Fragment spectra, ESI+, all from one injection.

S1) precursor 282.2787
69.0706 (26, C5H9+), 83.0860 (12, C6H11+ (C12H25NO lost)), 89.0602 (11), 97.1017 (7, C7H13+ (C11H23NO lost)), 100.9270 (6), 107.0852 (7, C8H11+ (C10H25NO lost)), 120.9170 (7), 176.2057 (7), 280.1536 (7), 282.2786 (100, C18H36NO+ (precursor))
Call: Composition C18H36NO+; not identified further. Confidence 1.00. Retention time: 0.9 min.

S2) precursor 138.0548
80.9484 (2), 92.0498 (2, C6H6N+ (CH2O2 lost)), 94.0655 (7, C6H8N+ (CO2 lost)), 110.0602 (3, C6H8NO+ (CO lost)), 121.0396 (3), 138.0547 (100, C7H8NO2+ (precursor))
Call: Composition C7H8NO2+; not identified further. Confidence 1.00. Retention time: 1.6 min.

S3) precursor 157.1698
55.0549 (1, C4H7+ (C5H14N2 lost)), 58.0659 (76, C3H8N+ (C6H13N lost)), 59.0692 (2), 70.0657 (4), 83.0861 (1, C6H11+ (C3H10N2 lost)), 84.0812 (4, C5H10N+ tetrahydropyridinium (piperidine type)), 98.0967 (3), 110.0714 (12), 111.0560 (1), 111.0748 (2), 116.0707 (4), 140.1431 (80, C9H18N+ (NH3 lost)), 141.1465 (4), 157.1696 (100, C9H21N2+ (precursor))
Call: [M+H]+ of 4-Amino-2,2,6,6-tetramethylpyridine (C9H20N2); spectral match. CC1(C)CC(N)CC(C)(C)N1. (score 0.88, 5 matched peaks). Retention time: 1.6 min.

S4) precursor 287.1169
58.0658 (5, C3H8N+), 60.0814 (12, C3H10N+), 107.0604 (16, C6H7N2+ (C5H12N2O3S lost)), 110.0714 (4), 125.0168 (12, C5H5N2S+ (C6H14N2O3 lost)), 128.0707 (11, C6H10NO2+ (C5H9N3OS lost)), 136.0862 (4, C7H10N3+ (C4H9NO3S lost)), 139.0325 (27, C6H7N2S+ (C5H12N2O3 lost)), 140.1439 (5, C9H18N+ (C2HN3O3S lost)), 141.0479 (12, C6H9N2S+ (C5H10N2O3 lost)), 144.1018 (40, C7H14NO2+ (C4H5N3OS lost)), 154.0974 (14, C7H12N3O+ (C4H7NO2S lost)), 167.0271 (70, C7H7N2OS+ (C4H12N2O2 lost)), 168.0769 (11, C7H10N3O2+ (C4H9NOS lost)), 184.0538 (100, C7H10N3OS+ (C4H9NO2 lost)), 243.1269 (96, C10H19N4OS+ (CO2 lost)), 244.1304 (4), 287.1154 (25, C11H19N4O3S+ (precursor))
Call: Likely formula C11H19N4O3S ([M]+, ion C11H19N4O3S+). Confidence 0.91. Retention time: 1.6 min.
Possible structures for C11H19N4O3S [M]+ (probability): C[N+](C)(C)C(Cc1cnc(SCC(N)=O)[nH]1)C(=O)O (in silico), p=17%; not listed, p=83%

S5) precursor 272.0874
58.0659 (76, C3H8N+), 81.0704 (11, C6H9+ (C4H5N3O6 lost)), 84.0812 (8, C5H10N+ (C5H4N2O6 lost)), 85.0289 (13, C4H5O2+ (C6H9N3O4 lost)), 109.0398 (5, C5H5N2O+ (C5H9NO5 lost)), 115.0390 (6, C5H7O3+ (C5H7N3O3 lost)), 123.1167 (22), 128.0704 (24, C6H10NO2+ (C4H4N2O4 lost)), 136.0479 (6), 140.1067 (7, C8H14NO+ (C2N2O5 lost)), 140.1432 (12), 150.0659 (56, C7H8N3O+ (C3H6O5 lost)), 168.0765 (23, C7H10N3O2+ (C3H4O4 lost)), 169.0603 (8, C7H9N2O3+ (C3H5NO3 lost)), 194.0558 (49, C8H8N3O3+ (C2H6O3 lost)), 226.0817 (100, C9H12N3O4+ (CH2O2 lost)), 240.0606 (11), 272.0874 (44, C10H14N3O6+ (precursor))
Call: Likely formula C10H13N3O6 ([M+H]+, ion C10H14N3O6+). Class: Carboxylic acids and derivatives. Confidence 0.92. Retention time: 1.7 min.
Possible structures for C10H13N3O6 [M+H]+ (probability): O=C(O)CC(NC(Cc1cnc[nH]1)C(=O)O)C(=O)O, p=24%; not listed, p=76%

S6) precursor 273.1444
58.0659 (17, C3H8N+), 70.0658 (3), 81.0706 (2), 84.0812 (5, C5H10N+ (C7H11NO5 lost)), 85.0288 (4, C4H5O2+ (C8H16N2O3 lost)), 99.0444 (2), 111.0443 (2), 123.1169 (6, C9H15+ (C3H6N2O5 lost)), 128.0705 (100, C6H10NO2+ (C6H11NO3 lost)), 140.1070 (3), 140.1431 (2), 150.0657 (2), 156.0651 (9, C7H10NO3+ (C5H11NO2 lost)), 167.1186 (2), 195.1123 (8, C10H15N2O2+ (C2H6O3 lost)), 226.0815 (4), 227.1385 (15, C11H19N2O3+ (CH2O2 lost)), 255.1344 (2)
Call: Likely formula C12H20N2O5 ([M+H]+, ion C12H21N2O5+). Class: Carboxylic acids and derivatives. Confidence 0.94. Retention time: 1.8 min.
Possible structures for C12H20N2O5 [M+H]+ (probability): COC(=O)N1CCCC1C(=O)NC(C(=O)O)C(C)C (in silico), p=22%; not listed, p=78%

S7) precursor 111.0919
55.0187 (1), 55.0550 (3, C4H7+ (C2H4N2 lost)), 56.0502 (2, C3H6N+ (C3H5N lost)), 67.0548 (1, C5H7+ (CH4N2 lost)), 68.0500 (1, C4H6N+ (C2H5N lost)), 69.0341 (1), 69.0705 (11, C5H9+ (CH2N2 lost)), 70.0658 (4, C4H8N+ (C2H3N lost)), 81.0704 (1), 83.0497 (2), 83.0609 (2, C4H7N2+ (C2H4 lost)), 83.0860 (1), 91.0545 (1), 93.0702 (4), 95.0493 (1), 96.0684 (4), 111.0918 (100, C6H11N2+ (precursor))
Call: Composition C6H11N2+; not identified further. Confidence 1.00. Retention time: 1.9 min.

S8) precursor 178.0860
88.0219 (3), 91.0545 (4, C7H7+ (C3H5NO2 lost)), 93.0702 (4, C7H9+ (C3H3NO2 lost)), 95.0859 (3), 105.0701 (8, C8H9+ (C2H3NO2 lost)), 107.0857 (5, C8H11+ (C2HNO2 lost)), 117.0702 (3), 118.0652 (11, C8H8N+ (C2H4O2 lost)), 119.0730 (23, C8H9N+•), 119.0851 (4, C9H11+ (CHNO2 lost)), 121.1013 (6), 128.0494 (10, C9H6N+ (CH6O2 lost)), 134.0962 (16, C9H12N+ (CO2 lost)), 137.0959 (9), 146.0598 (100, C9H8NO+ (CH4O lost)), 147.0630 (6), 159.1165 (3), 178.0856 (7, C10H12NO2+ (precursor))
Call: Composition C10H12NO2+; not identified further. Confidence 0.99. Retention time: 1.9 min.

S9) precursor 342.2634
57.0706 (1), 60.0815 (10, C3H10N+), 81.0704 (2), 83.0861 (2), 85.0288 (100, C4H5O2+), 86.0320 (2), 92.0204 (3), 97.1016 (2), 99.0443 (18, C5H7O2+), 144.1015 (4), 163.1477 (2), 181.1583 (1), 283.1888 (7), 326.1625 (10), 342.2630 (61, C19H36NO4+ (precursor))
Call: Composition C19H36NO4+; not identified further. Class: Fatty Acyls. Confidence 1.00. Retention time: 2.1 min.

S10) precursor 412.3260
55.0550 (10, C4H7+), 57.0707 (38, C4H9+), 59.0499 (100, C3H7O+), 83.0860 (11, C6H11+), 85.0289 (19, C4H5O2+), 87.0808 (16, C5H11O+), 89.0602 (73, C4H9O2+), 101.0964 (36, C6H13O+), 103.0757 (40, C5H11O2+), 115.1119 (10, C7H15O+), 119.0856 (24, C9H11+), 145.1219 (23, C8H17O2+), 147.1013 (12, C7H15O3+), 159.1377 (48, C9H19O2+), 203.1636 (18, C11H23O3+), 217.0174 (14), 218.0211 (15), 395.2994 (49)
Call: Likely formula C20H42O7 ([M+NH4]+, ion C20H46NO7+). Confidence 0.94. Retention time: 2.2 min.

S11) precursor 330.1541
57.0342 (4, C3H5O+), 57.0706 (3), 58.0659 (3), 81.0704 (4), 92.0240 (8), 98.9847 (10), 109.1011 (4, C8H13+), 121.0286 (4), 135.0798 (3), 149.0595 (10, C9H9O2+ (C6H15NO5 lost)), 163.0755 (6, C10H11O2+ (C5H13NO5 lost)), 178.0576 (3), 195.1014 (100, C11H15O3+ (C4H9NO4 lost)), 207.0899 (4), 237.1115 (23, C13H17O4+ (C2H7NO3 lost)), 255.1212 (3), 285.1472 (12), 314.0822 (3)
Call: Likely formula C15H20O7 ([M+NH4]+, ion C15H24NO7+). Confidence 0.90. Retention time: 2.4 min.

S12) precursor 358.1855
57.0704 (2), 60.0814 (4), 71.0858 (2), 85.0288 (52, C4H5O2+), 92.0201 (3), 99.0443 (13, C5H7O2+), 119.0492 (6, C8H7O+), 163.0746 (2), 195.1013 (100, C11H15O3+ (C6H13NO4 lost)), 196.1046 (4), 237.1114 (22), 255.1220 (6), 299.2220 (5)
Call: Composition C17H28NO7+; not identified further. Confidence 0.97. Retention time: 2.4 min.

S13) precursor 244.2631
57.0707 (13, C4H9+ (C11H25NO lost)), 62.0607 (17, C2H8NO+ (C13H26 lost)), 67.0547 (1, C5H7+ (C10H27NO lost)), 69.0702 (1, C5H9+ (C10H25NO lost)), 71.0861 (11, C5H11+ (C10H23NO lost)), 85.1014 (6, C6H13+ (C9H21NO lost)), 92.0214 (1), 95.0856 (2, C7H11+ (C8H23NO lost)), 107.0856 (1), 109.1011 (1, C8H13+ (C7H21NO lost)), 121.0283 (1), 142.1584 (1, C9H20N+ (C6H14O lost)), 149.0594 (6), 182.2035 (1), 244.2628 (100, C15H34NO+ (precursor))
Call: Likely formula C15H33NO ([M+H]+, ion C15H34NO+). Confidence 0.96. Retention time: 2.5 min.
Possible structures for C15H33NO [M+H]+ (probability): 2-(tridecan-2-ylamino)ethanol, CCCCCCCCCCCC(C)NCCO, p=15%; not listed, p=85%

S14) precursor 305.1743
58.0658 (12), 69.0342 (44, C4H5O+), 69.0704 (4, C5H9+), 81.0701 (4, C6H9+), 91.0546 (47, C7H7+), 92.0171 (5), 92.0234 (20), 105.0704 (18, C8H9+), 113.0598 (25, C6H9O2+ (C12H16O2 lost)), 143.0853 (48, C11H11+ (C7H14O4 lost)), 157.1010 (88, C12H13+ (C6H12O4 lost)), 169.0795 (5), 185.1324 (46, C14H17+ (C4H8O4 lost)), 195.1166 (4, C15H15+ (C3H10O4 lost)), 212.2370 (21), 213.1272 (100, C15H17O+ (C3H8O3 lost)), 241.1216 (98), 273.1473 (22)
Call: Composition C18H25O4+; not identified further. Confidence 0.99. Retention time: 2.6 min.

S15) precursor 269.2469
69.0705 (81, C5H9+), 81.0704 (26, C6H9+ (C11H24O2 lost)), 83.0860 (35, C6H11+ (C11H22O2 lost)), 95.0858 (47, C7H11+ (C10H22O2 lost)), 97.1014 (20, C7H13+ (C10H20O2 lost)), 107.0857 (19, C8H11+ (C9H22O2 lost)), 109.1013 (100, C8H13+ (C9H20O2 lost)), 111.1170 (26, C8H15+ (C9H18O2 lost)), 121.1012 (22, C9H13+ (C8H20O2 lost)), 123.1168 (79, C9H15+ (C8H18O2 lost)), 127.1116 (22, C8H15O+ (C9H18O lost)), 135.1167 (18, C10H15+ (C7H18O2 lost)), 137.1323 (42, C10H17+ (C7H16O2 lost)), 149.1322 (25), 163.1475 (17), 191.1788 (23, C14H23+ (C3H10O2 lost)), 233.2259 (21, C17H29+ (2 H2O lost)), 269.2466 (24, C17H33O2+ (precursor))
Call: Likely formula C17H32O2 ([M+H]+, ion C17H33O2+). Confidence 0.86. Retention time: 2.9 min.
Possible structures for C17H32O2 [M+H]+ (probability): CC(O)CC1C(C)(O)CCC2C(C)(C)CCCC21C, p=16%; not listed, p=84%

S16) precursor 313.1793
81.0704 (1), 95.0856 (2), 98.9845 (7), 107.0493 (31, C7H7O+), 109.1010 (1), 121.0284 (4), 135.0803 (39, C9H11O+ (C11H14O2 lost)), 145.0645 (3), 149.0595 (11, C9H9O2+ (C11H16O lost)), 163.0750 (21, C10H11O2+ (C10H14O lost)), 163.1113 (38, C11H15O+ (C9H10O2 lost)), 191.1063 (100, C12H15O2+ (C8H10O lost)), 192.1098 (3), 196.1411 (2), 271.2252 (4), 294.3154 (1), 295.1702 (5, C20H23O2+ (H2O lost)), 313.1787 (13, C20H25O3+ (precursor))
Call: Likely formula C20H24O3 ([M+H]+, ion C20H25O3+). Confidence 0.93. Retention time: 2.9 min.
Possible structures for C20H24O3 [M+H]+ (probability): 2-[[4-[2-(4-ethoxyphenyl)propan-2-yl]phenoxy]methyl]oxirane, CCOc1ccc(C(C)(C)c2ccc(OCC3CO3)cc2)cc1, p=22%; COc1ccc(C(C)(C)c2ccc(OC(C)=O)c(C)c2)cc1C, p=6%; CCOc1ccc(C(C(=O)CC)c2ccc(OCC)cc2)cc1 (in silico), p=4%; not listed, p=68%

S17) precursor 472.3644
57.0706 (21, C4H9+), 59.0610 (22), 60.0814 (18, C3H10N+), 67.0547 (18, C5H7+), 79.0550 (14, C6H7+), 81.0705 (20, C6H9+), 85.0288 (100, C4H5O2+), 89.0599 (16), 91.0550 (17, C7H7+), 93.0701 (22, C7H9+), 109.1014 (13, C8H13+), 116.9678 (23), 118.9870 (19), 119.0855 (48, C9H11+), 165.0312 (20), 195.0362 (24), 427.3060 (50, C24H43O6+ (C2H7N lost)), 468.4917 (15)
Call: CAR 19:1;O2, C26H49NO6, [M+H]+; acylcarnitine by its class-specific fragments. Retention time: 3.1 min.

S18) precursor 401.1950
57.0707 (20, C4H9+), 89.0600 (30), 121.0648 (37, C8H9O+), 133.0857 (11), 165.0907 (20, C10H13O2+), 270.0872 (8), 271.1533 (54), 272.1570 (15), 285.0754 (14, C16H13O5+ (C7H16O lost)), 300.0988 (66, C17H16O5+•), 301.1056 (26), 331.1167 (18), 370.1759 (8), 374.1468 (25), 383.2779 (18), 384.2806 (9), 386.1729 (17, C22H26O6+•), 401.1950 (100, C23H29O6+ (precursor))
Call: Schisandrin B, COc1cc2c(c(OC)c1OC)-c1c(cc3c(c1OC)OCO3)CC(C)C(C)C2 or a close isomer (C23H28O6, [M+H]+). Confidence 0.92. Retention time: 3.1 min.
Possible structures for C23H28O6 [M+H]+ (probability): Schisandrin B, COc1cc2c(c(OC)c1OC)-c1c(cc3c(c1OC)OCO3)CC(C)C(C)C2, p=46%; COc1cc2c(c(OC)c1OC)-c1c(cc(OC)c3c1OCO3)CC(C)C(C)C2, p=7%; COc1cc2c(c(OC)c1OC)-c1c(cc3c(c1OC)OCO3)C(C)C(C)(C)C2, p=5%; not listed, p=42%

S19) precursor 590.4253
57.0707 (11, C4H9+), 71.0862 (42, C5H11+), 85.1017 (18, C6H13+), 87.0445 (10, C4H7O2+), 89.0602 (100), 104.1073 (12), 121.0649 (30, C8H9O+), 133.0859 (47), 147.0802 (10, C10H11O+), 165.0906 (13, C10H13O2+), 177.1120 (13), 184.0732 (10, C9H12O4+•), 247.2049 (22), 291.2318 (28, C19H31O2+), 447.2589 (10, C22H39O9+ (C9H21N lost)), 573.3988 (55, C31H57O9+ (NH3 lost)), 574.4002 (8), 590.4244 (47, C31H60NO9+ (precursor))
Call: Composition C31H60NO9+; not identified further. Class: Phenol ethers. Confidence 1.00. Retention time: 3.2 min.

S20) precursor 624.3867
57.0706 (6, C4H9+), 59.0499 (8, C3H7O+), 71.0862 (21, C5H11+), 89.0602 (66), 92.0225 (9), 133.0858 (39), 169.0412 (5), 177.1124 (16), 183.0563 (5), 195.0354 (5), 281.1663 (100), 325.1914 (24), 369.2204 (8, C20H34O4P+), 433.1195 (4), 516.8970 (4), 607.3589 (39, C29H53N4NaO6P+ (NH3 lost)), 608.3659 (13), 624.3852 (40, C29H56N5NaO6P+ (precursor))
Call: Ion C29H56N5NaO6P+; neutral C29H56N5O6P, RDBE 5; structure open. Retention time: 3.5 min.

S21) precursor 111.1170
53.0030 (1), 55.0550 (10, C4H7+ (C4H8 lost)), 56.0502 (1), 57.0707 (2), 67.0549 (2), 69.0705 (100, C5H9+ (C3H6 lost)), 70.0657 (4), 70.0738 (2), 83.0609 (2), 83.0861 (3), 96.0685 (5), 111.1162 (2, C8H15+ (precursor))
Call: Composition C8H15+; not identified further. Possibly formed in the source. Confidence 1.00. Retention time: 3.6 min.

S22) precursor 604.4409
57.0705 (15, C4H9+), 71.0861 (40, C5H11+), 85.1018 (15, C6H13+), 87.0444 (11, C4H7O2+), 89.0601 (100), 92.0242 (18), 104.1073 (23), 121.0649 (30, C8H9O+), 133.0860 (57), 146.9814 (11), 165.0914 (13, C10H13O2+), 184.0732 (26, C9H12O4+•), 217.0176 (74), 261.2207 (37), 305.2483 (33, C20H33O2+), 518.3198 (11), 587.4173 (55, C32H59O9+ (NH3 lost)), 604.4444 (61, C32H62NO9+ (precursor))
Call: Composition C32H62NO9+; not identified further. Confidence 0.99. Retention time: 3.7 min.

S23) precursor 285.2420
57.0707 (33, C4H9+), 67.0549 (27, C5H7+), 69.0705 (44, C5H9+), 71.0497 (27, C4H7O+), 71.0862 (27, C5H11+), 81.0704 (47, C6H9+), 83.0861 (42, C6H11+), 85.0653 (28, C5H9O+), 95.0860 (48, C7H11+ (C10H22O3 lost)), 97.1015 (40, C7H13+ (C10H20O3 lost)), 99.0808 (24, C6H11O+ (C11H22O2 lost)), 109.1013 (30, C8H13+ (C9H20O3 lost)), 111.1170 (21, C8H15+ (C9H18O3 lost)), 123.1167 (26, C9H15+ (C8H18O3 lost)), 217.1947 (20, C16H25+ (CH8O3 lost)), 225.2213 (18, C15H29O+ (C2H4O2 lost)), 268.2625 (37), 271.2263 (100, C16H31O3+ (CH2 lost))
Call: Likely formula C17H32O3 ([M+H]+, ion C17H33O3+). Confidence 0.90. Retention time: 3.7 min.
Possible structures for C17H32O3 [M+H]+ (probability): methyl 12-oxohexadecanoate, CCCCC(=O)CCCCCCCCCCC(=O)OC, p=10%; methyl 11-oxohexadecanoate, CCCCCC(=O)CCCCCCCCCC(=O)OC, p=3%; not listed, p=87%

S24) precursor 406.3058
57.0706 (1), 67.0548 (2), 81.0704 (1), 85.9704 (1), 91.0544 (1), 101.0711 (2), 104.0709 (55, C4H10NO2+), 128.0816 (5, C5H10N3O+), 129.0648 (2), 146.0921 (100, C5H12N3O2+), 228.1247 (1), 406.3048 (59, C23H40N3O3+ (precursor))
Call: Formula only (level 4): C23H39N3O3, [M+H]+. Retention time: 3.7 min.

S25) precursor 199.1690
55.0549 (6, C4H7+ (C8H16O2 lost)), 57.0706 (1), 62.9855 (1), 69.0705 (100, C5H9+ (C7H14O2 lost)), 71.0497 (2), 72.0449 (6), 74.0970 (85), 83.0859 (14, C6H11+ (C6H12O2 lost)), 92.0202 (6), 98.0967 (3), 98.9757 (14), 100.0759 (28), 111.1170 (67, C8H15+ (C4H8O2 lost)), 112.1199 (2), 116.9860 (8), 117.1025 (2), 134.9965 (1), 139.1224 (1)
Call: Likely formula C12H22O2 ([M+H]+, ion C12H23O2+). Confidence 0.95. Retention time: 3.8 min.

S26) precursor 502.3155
57.0706 (6, C4H9+), 81.0704 (7, C6H9+), 85.0652 (11, C5H9O+), 86.0970 (3), 87.0443 (3), 91.0544 (10, C7H7+), 95.0859 (3), 104.1073 (12), 111.0808 (10, C7H11O+), 127.0752 (7, C7H11O2+), 133.1011 (100, C10H13+), 149.0958 (30, C10H13O+), 153.0902 (10), 171.1012 (18, C9H15O3+), 189.1120 (13, C9H17O4+), 337.1996 (6), 443.2734 (6), 485.2874 (8)
Call: Composition C29H44NO6+; not identified further. Class: Benzene and substituted derivatives. Confidence 1.00. Retention time: 3.8 min.

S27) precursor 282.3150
55.0549 (2, C4H7+), 57.0706 (5, C4H9+), 69.0704 (8, C5H9+), 71.0860 (2, C5H11+), 81.0701 (3, C6H9+), 83.0858 (8, C6H11+ (C13H29N lost)), 89.0596 (2), 92.0214 (8), 93.0703 (2), 95.0858 (2, C7H11+ (C12H29N lost)), 96.0795 (1), 97.1014 (6, C7H13+ (C12H27N lost)), 111.1169 (3, C8H15+ (C11H25N lost)), 247.2411 (1), 282.3148 (100, C19H40N+ (precursor))
Call: Composition C19H40N+; not identified further. Confidence 1.00. Retention time: 3.8 min.

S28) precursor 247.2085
50.9907 (1), 55.0499 (1), 57.0706 (47, C4H9+ (C10H22OS lost)), 62.9982 (1), 71.0861 (36, C5H11+ (C9H20OS lost)), 79.0217 (41, C2H7OS+ (C12H24 lost)), 83.9973 (1), 84.9603 (2), 85.1016 (20, C6H13+ (C8H18OS lost)), 95.0853 (2, C7H11+ (C7H20OS lost)), 135.0801 (2), 136.1475 (2), 183.0414 (3), 189.7696 (2), 247.2082 (100, C14H31OS+ (precursor))
Call: Likely formula C14H30OS ([M+H]+, ion C14H31OS+). Confidence 0.97. Retention time: 3.9 min.
Possible structures for C14H30OS [M+H]+ (probability): 1-ethylsulfinyldodecane, CCCCCCCCCCCCS(=O)CC, p=47%; not listed, p=53%

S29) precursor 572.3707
60.0814 (11, C3H10N+), 71.0737 (2), 86.0969 (24, C5H12N+), 89.0602 (3), 92.0203 (15), 104.1072 (82, C5H14NO+), 105.1104 (2), 121.1025 (2), 124.9999 (18, C2H6O4P+), 133.9110 (2), 146.9816 (2), 170.9721 (2), 184.0731 (100, C5H15NO4P+), 195.0350 (2), 445.8530 (2), 554.3595 (3), 555.1747 (2), 572.3704 (49, C30H55NO7P+ (precursor))
Call: [M+H]+ of LPC 22:4, C30H54NO7P. Confidence 0.96. Retention time: 4.0 min.

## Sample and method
Organism or sample type: Homo sapiens
MS platform: Q-Exactive MS
Study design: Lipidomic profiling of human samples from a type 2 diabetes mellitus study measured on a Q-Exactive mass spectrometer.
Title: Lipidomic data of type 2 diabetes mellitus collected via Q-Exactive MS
Keywords: metabolomics
MassIVE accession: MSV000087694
